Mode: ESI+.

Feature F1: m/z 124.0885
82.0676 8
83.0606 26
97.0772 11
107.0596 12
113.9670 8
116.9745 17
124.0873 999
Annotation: The ion is C6H10N3+. RT 462 s.
Annotated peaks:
m/z 124.0873 C6H10N3+ (precursor)
m/z 107.0596 C6H7N2+
m/z 97.0772 C5H9N2+
m/z 83.0606 C4H7N2+

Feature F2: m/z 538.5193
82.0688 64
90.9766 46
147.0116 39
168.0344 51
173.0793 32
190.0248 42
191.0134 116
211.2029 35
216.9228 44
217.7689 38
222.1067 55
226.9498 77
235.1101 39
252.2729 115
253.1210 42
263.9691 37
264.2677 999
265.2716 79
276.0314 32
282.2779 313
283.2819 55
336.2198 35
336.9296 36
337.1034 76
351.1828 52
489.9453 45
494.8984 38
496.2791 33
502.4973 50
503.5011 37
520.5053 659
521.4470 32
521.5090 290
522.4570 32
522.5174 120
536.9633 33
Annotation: Lipid: Cer 18:1;O2/16:0 (C34H67NO3, [M+H]+). RT 583 s.
Annotated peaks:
m/z 520.5053 C34H66NO2+
m/z 502.4973 C34H64NO+
m/z 282.2779 C18H36NO+
m/z 264.2677 C18H34N+

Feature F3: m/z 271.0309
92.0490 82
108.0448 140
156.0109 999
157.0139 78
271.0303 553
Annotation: sulfamethizole, C9H10N4O2S2, [M+H]+, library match (level 2). SMILES O=S(=O)(Nc1nnc(C)s1)c1ccc(N)cc1. RT 129 s.
Annotated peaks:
m/z 271.0303 C9H11N4O2S2+ (precursor)
m/z 156.0109 C6H6NO2S+
m/z 108.0448 C6H6NO+
m/z 92.0490 C6H6N+

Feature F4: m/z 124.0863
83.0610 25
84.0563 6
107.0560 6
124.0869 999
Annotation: The ion is C6H10N3+. RT 554 s.
Annotated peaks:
m/z 124.0869 C6H10N3+ (precursor)
m/z 84.0563 C3H6N3+
m/z 83.0610 C4H7N2+

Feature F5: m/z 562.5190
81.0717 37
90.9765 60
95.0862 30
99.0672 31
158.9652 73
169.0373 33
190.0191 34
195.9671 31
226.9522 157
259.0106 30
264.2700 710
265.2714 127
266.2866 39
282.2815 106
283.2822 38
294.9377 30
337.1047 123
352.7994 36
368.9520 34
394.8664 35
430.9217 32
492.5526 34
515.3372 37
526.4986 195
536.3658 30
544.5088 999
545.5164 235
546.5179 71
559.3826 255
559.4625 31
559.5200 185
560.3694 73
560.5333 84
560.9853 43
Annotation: Lipid: Cer 18:1;O2/18:2 (C36H67NO3, [M+H]+). Double-bond positions are not determined. RT 561 s.
Annotated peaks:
m/z 544.5088 C36H66NO2+
m/z 526.4986 C36H64NO+
m/z 282.2815 C18H36NO+
m/z 264.2700 C18H34N+

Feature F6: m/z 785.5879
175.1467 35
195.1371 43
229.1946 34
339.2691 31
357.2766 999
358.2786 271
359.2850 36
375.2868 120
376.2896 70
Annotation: The ion is C48H81O8+. Likely class: Steroids and steroid derivatives. RT 310 s.
Annotated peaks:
m/z 375.2868 C24H39O3+
m/z 357.2766 C24H37O2+
m/z 195.1371 C12H19O2+
Possible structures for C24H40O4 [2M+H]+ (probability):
0.30 ChenoDeoxyCholic acid, CC(CCC(=O)O)C1CCC2C3C(O)CC4CC(O)CCC4(C)C3CCC12C
0.06 Hyodeoxycholic acid, CC(CCC(=O)O)C1CCC2C3CC(O)C4CC(O)CCC4(C)C3CCC12C
0.64 not listed

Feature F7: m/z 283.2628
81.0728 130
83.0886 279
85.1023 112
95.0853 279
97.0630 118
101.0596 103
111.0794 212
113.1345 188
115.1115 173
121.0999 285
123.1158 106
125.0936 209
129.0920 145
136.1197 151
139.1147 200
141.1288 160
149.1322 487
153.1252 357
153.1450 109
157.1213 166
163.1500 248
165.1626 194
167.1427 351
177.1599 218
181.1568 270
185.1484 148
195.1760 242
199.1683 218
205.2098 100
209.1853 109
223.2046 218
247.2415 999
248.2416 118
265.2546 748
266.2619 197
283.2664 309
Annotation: The ion is C18H35O2+. RT 453 s.
Annotated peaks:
m/z 283.2664 C18H35O2+ (precursor)
m/z 265.2546 C18H33O+
m/z 247.2415 C18H31+
m/z 223.2046 C15H27O+
m/z 199.1683 C12H23O2+
m/z 195.1760 C13H23O+
m/z 167.1427 C11H19O+
m/z 165.1626 C12H21+
m/z 157.1213 C9H17O2+
m/z 149.1322 C11H17+
m/z 141.1288 C9H17O+
m/z 129.0920 C7H13O2+
m/z 123.1158 C9H15+
m/z 115.1115 C7H15O+
m/z 111.0794 C7H11O+
m/z 101.0596 C5H9O2+
m/z 95.0853 C7H11+
m/z 85.1023 C6H13+

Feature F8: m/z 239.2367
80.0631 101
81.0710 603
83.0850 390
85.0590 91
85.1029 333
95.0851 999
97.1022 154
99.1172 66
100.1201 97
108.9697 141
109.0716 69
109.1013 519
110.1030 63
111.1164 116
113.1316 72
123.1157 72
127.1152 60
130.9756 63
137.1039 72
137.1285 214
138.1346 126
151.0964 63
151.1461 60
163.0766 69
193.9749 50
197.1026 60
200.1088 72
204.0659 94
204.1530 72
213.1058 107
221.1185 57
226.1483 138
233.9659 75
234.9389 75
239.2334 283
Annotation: The ion is C16H31O+. Likely class: Fatty Acyls. RT 448 s.
Annotated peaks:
m/z 123.1157 C9H15+
m/z 113.1316 C8H17+
m/z 111.1164 C8H15+
m/z 109.1013 C8H13+
m/z 99.1172 C7H15+
m/z 97.1022 C7H13+
m/z 95.0851 C7H11+
m/z 83.0850 C6H11+
m/z 81.0710 C6H9+

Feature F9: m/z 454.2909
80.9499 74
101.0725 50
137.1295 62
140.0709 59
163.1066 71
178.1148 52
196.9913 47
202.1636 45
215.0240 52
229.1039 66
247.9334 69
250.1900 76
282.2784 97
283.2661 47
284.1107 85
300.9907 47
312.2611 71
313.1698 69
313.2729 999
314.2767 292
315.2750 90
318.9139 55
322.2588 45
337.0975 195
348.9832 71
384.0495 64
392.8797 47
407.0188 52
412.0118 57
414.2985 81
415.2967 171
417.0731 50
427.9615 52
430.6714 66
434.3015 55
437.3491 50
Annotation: lysophosphatidylethanolamine; LPE 16:0; C21H44NO7P; [M+H]+. RT 347 s.
Annotated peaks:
m/z 313.2729 C19H37O3+
m/z 282.2784 C18H36NO+
m/z 140.0709 C7H10NO2+

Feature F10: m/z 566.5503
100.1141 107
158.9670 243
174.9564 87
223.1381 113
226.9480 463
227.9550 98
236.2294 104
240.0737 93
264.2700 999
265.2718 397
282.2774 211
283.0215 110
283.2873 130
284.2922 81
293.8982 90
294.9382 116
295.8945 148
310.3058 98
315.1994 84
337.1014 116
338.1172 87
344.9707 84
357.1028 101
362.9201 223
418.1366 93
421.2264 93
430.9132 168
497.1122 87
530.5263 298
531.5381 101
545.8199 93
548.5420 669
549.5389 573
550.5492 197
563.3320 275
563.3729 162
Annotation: ceramide; Cer 18:1;O2/18:0; C36H71NO3; [M+H]+. RT 627 s.
Annotated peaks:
m/z 548.5420 C36H70NO2+
m/z 530.5263 C36H68NO+
m/z 282.2774 C18H36NO+
m/z 264.2700 C18H34N+

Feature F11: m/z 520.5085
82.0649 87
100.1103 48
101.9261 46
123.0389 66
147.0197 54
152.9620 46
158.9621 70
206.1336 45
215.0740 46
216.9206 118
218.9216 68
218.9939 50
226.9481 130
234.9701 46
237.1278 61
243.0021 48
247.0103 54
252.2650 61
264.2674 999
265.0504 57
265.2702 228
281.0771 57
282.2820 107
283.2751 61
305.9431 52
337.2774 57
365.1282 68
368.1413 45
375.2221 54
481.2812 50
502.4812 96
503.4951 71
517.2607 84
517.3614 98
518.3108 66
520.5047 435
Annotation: The ion is C34H66NO2+. RT 584 s.
Annotated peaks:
m/z 520.5047 C34H66NO2+ (precursor)
m/z 264.2674 C18H34N+
m/z 82.0649 C5H8N+

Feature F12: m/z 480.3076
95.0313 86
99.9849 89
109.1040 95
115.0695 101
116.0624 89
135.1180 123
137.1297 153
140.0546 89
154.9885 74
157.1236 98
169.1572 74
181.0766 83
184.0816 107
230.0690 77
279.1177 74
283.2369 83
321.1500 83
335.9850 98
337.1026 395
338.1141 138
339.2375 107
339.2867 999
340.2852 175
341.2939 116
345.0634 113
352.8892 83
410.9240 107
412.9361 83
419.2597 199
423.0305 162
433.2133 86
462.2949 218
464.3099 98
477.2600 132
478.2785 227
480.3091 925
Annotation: Lipid: LPE 18:1 (C23H46NO7P, [M+H]+). RT 368 s.
Annotated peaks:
m/z 480.3091 C23H47NO7P+ (precursor)
m/z 462.2949 C23H45NO6P+
m/z 340.2852 C20H38NO3+
m/z 157.1236 C9H17O2+
m/z 154.9885 C6H4O3P+
m/z 135.1180 C10H15+

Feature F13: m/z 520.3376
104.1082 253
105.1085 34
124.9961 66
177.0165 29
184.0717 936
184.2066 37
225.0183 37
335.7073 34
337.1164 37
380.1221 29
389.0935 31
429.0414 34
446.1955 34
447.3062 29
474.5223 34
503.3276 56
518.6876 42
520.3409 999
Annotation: Fragments are those of a lysophosphatidylcholine. Mass fits LPC 18:2, C26H50NO7P, as [M+H]+. RT 353 s.
Annotated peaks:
m/z 520.3409 C26H51NO7P+ (precursor)
m/z 104.1082 C5H14NO+

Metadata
Organism or sample type: Homo sapiens
MS platform: impact
Preparation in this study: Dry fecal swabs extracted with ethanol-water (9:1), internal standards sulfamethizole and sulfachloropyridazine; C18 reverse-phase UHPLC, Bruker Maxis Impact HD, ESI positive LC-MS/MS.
Run details: time: day 0; method: C18 reverse phase, ESI positive, Maxis Impact HD; material: feces; extract: ethanol-water (9:1); clinical group: healthy
Data set: Malawi Legume Study
Keywords: Stool, metabolomics
